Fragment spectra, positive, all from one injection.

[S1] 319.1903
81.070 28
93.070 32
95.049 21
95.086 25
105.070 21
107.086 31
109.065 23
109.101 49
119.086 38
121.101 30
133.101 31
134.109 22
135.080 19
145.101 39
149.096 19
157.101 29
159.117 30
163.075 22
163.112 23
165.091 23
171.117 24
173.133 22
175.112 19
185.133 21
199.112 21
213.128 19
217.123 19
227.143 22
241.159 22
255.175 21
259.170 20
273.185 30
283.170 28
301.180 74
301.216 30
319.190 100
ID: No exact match. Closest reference: 3,8,12,16-tetramethyl-7,18-dioxatricyclo[13.3.0.06,8]octadeca-2,11,15-trien-17-one, CC1=CCCC2(C)OC2CCC(C)=CC2OC(=O)C(C)=C2CC1 ([M+H]+ 317.2111), shifted by +1.9793 (+O -CH2). That gives C19H26O4 ([M+H]+). The scaffold is a hypothesis. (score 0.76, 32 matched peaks). Elutes at 8.9 min.
Assigned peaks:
- m/z 81.070 C6H9+
- m/z 93.070 C7H9+
- m/z 95.049 C6H7O+
- m/z 95.086 C7H11+
- m/z 105.070 C8H9+
- m/z 107.086 C8H11+
- m/z 109.065 C7H9O+
- m/z 109.101 C8H13+
- m/z 119.086 C9H11+
- m/z 121.101 C9H13+ loss of C10H14O4
- m/z 133.101 C10H13+ loss of C9H14O4
- m/z 135.080 C9H11O+ loss of C10H16O3
- m/z 145.101 C11H13+ loss of C8H14O4
- m/z 149.096 C10H13O+ loss of C9H14O3
- m/z 157.101 C12H13+ loss of C7H14O4
- m/z 159.117 C12H15+ loss of C7H12O4
- m/z 163.075 C10H11O2+ loss of C9H16O2
- m/z 165.091 C10H13O2+ loss of C9H14O2
- m/z 171.117 C13H15+ loss of C6H12O4
- m/z 173.133 C13H17+ loss of C6H10O4
- m/z 175.112 C12H15O+ loss of C7H12O3
- m/z 185.133 C14H17+ loss of C5H10O4
- m/z 199.112 C14H15O+ loss of C5H12O3
- m/z 213.128 C15H17O+ loss of C4H10O3
- m/z 241.159 C17H21O+ loss of C2H6O3
- m/z 255.175 C18H23O+ loss of CH2O2 + H2O
- m/z 259.170 C17H23O2+ loss of C2H4O2
- m/z 273.185 C18H25O2+ loss of CH2O2
- m/z 283.170 C19H23O2+ loss of 2 H2O
- m/z 301.180 C19H25O3+ loss of H2O
- m/z 319.190 C19H27O4+ (precursor)

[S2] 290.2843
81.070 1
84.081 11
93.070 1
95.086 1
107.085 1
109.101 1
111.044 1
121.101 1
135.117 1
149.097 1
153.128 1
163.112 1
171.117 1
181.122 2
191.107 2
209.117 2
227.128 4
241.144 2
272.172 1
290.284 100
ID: Composition C20H36N+; not identified further. Estimated probability 0.93. Elutes at 9.3 min.
Assigned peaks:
- m/z 81.070 C6H9+
- m/z 84.081 C5H10N+
- m/z 93.070 C7H9+ loss of C13H27N
- m/z 95.086 C7H11+ loss of C13H25N
- m/z 107.085 C8H11+ loss of C12H25N
- m/z 109.101 C8H13+ loss of C12H23N
- m/z 121.101 C9H13+ loss of C11H23N
- m/z 135.117 C10H15+ loss of C10H21N
- m/z 290.284 C20H36N+ (precursor)

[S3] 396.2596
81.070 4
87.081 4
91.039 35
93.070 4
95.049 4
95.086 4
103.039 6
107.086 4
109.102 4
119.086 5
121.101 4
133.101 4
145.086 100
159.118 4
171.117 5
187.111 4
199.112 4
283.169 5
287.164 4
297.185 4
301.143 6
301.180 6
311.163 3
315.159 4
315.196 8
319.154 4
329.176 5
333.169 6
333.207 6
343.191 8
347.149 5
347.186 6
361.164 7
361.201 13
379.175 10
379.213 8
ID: Likely formula C18H34O8 ([M+NH4]+, ion C18H38NO8+). Estimated probability 0.97. Elutes at 8.7 min.
Assigned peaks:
- m/z 81.070 C6H9+
- m/z 87.081 C5H11O+
- m/z 91.039 C3H7O3+
- m/z 93.070 C7H9+
- m/z 95.086 C7H11+
- m/z 103.039 C4H7O3+
- m/z 119.086 C9H11+
- m/z 133.101 C10H13+
- m/z 145.086 C7H13O3+
- m/z 171.117 C13H15+

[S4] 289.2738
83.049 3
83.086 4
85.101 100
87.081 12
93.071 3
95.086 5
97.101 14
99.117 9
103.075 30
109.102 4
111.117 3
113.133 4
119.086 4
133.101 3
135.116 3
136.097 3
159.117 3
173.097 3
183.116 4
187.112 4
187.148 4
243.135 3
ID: Likely formula C17H36O3 ([M+H]+, ion C17H37O3+). Estimated probability 0.94. Elutes at 11.2 min.
Assigned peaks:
- m/z 83.086 C6H11+
- m/z 85.101 C6H13+
- m/z 87.081 C5H11O+
- m/z 95.086 C7H11+ loss of C10H26O3
- m/z 97.101 C7H13+ loss of C10H24O3
- m/z 99.117 C7H15+ loss of C10H22O3
- m/z 103.075 C5H11O2+ loss of C12H26O
- m/z 109.102 C8H13+ loss of C9H24O3
- m/z 113.133 C8H17+ loss of C9H20O3

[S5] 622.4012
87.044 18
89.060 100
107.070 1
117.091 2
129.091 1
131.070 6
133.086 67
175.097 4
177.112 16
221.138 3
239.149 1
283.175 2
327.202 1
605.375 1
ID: Likely formula C27H56O14 ([M+NH4]+, ion C27H60NO14+). Estimated probability 0.95. Elutes at 4.9 min.
Assigned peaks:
- m/z 87.044 C4H7O2+
- m/z 89.060 C4H9O2+
- m/z 131.070 C6H11O3+
- m/z 133.086 C6H13O3+
- m/z 177.112 C8H17O4+
Chance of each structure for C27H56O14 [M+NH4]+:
- 0.30 COCCOCCOCCOCCOCCOCCOCCOCCOCCOCCOCCOCCOCCO
- 0.04 CC(O)COCCOCCOCCOCCOCCOCCOCCOCCOCCOCCOCCOCCO (in silico)
- 0.66 none of these

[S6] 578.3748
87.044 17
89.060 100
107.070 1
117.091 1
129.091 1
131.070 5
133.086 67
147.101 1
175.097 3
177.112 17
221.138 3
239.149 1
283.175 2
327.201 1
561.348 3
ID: Likely formula C25H52O13 ([M+NH4]+, ion C25H56NO13+). Estimated probability 1.00. Elutes at 4.8 min.
Assigned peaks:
- m/z 87.044 C4H7O2+
- m/z 89.060 C4H9O2+
- m/z 131.070 C6H11O3+
- m/z 133.086 C6H13O3+
- m/z 177.112 C8H17O4+
Chance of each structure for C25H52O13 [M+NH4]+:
- 0.30 COCCOCCOCCOCCOCCOCCOCCOCCOCCOCCOCCOCCO
- 0.13 CC(O)COCCOCCOCCOCCOCCOCCOCCOCCOCCOCCOCCO
- 0.04 OCCCOCCOCCOCCOCCOCCOCCOCCOCCOCCOCCOCCO (in silico)
- 0.53 none of these

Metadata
Source given for the study: environmental samples
Instrument: Q Exactive
Preparation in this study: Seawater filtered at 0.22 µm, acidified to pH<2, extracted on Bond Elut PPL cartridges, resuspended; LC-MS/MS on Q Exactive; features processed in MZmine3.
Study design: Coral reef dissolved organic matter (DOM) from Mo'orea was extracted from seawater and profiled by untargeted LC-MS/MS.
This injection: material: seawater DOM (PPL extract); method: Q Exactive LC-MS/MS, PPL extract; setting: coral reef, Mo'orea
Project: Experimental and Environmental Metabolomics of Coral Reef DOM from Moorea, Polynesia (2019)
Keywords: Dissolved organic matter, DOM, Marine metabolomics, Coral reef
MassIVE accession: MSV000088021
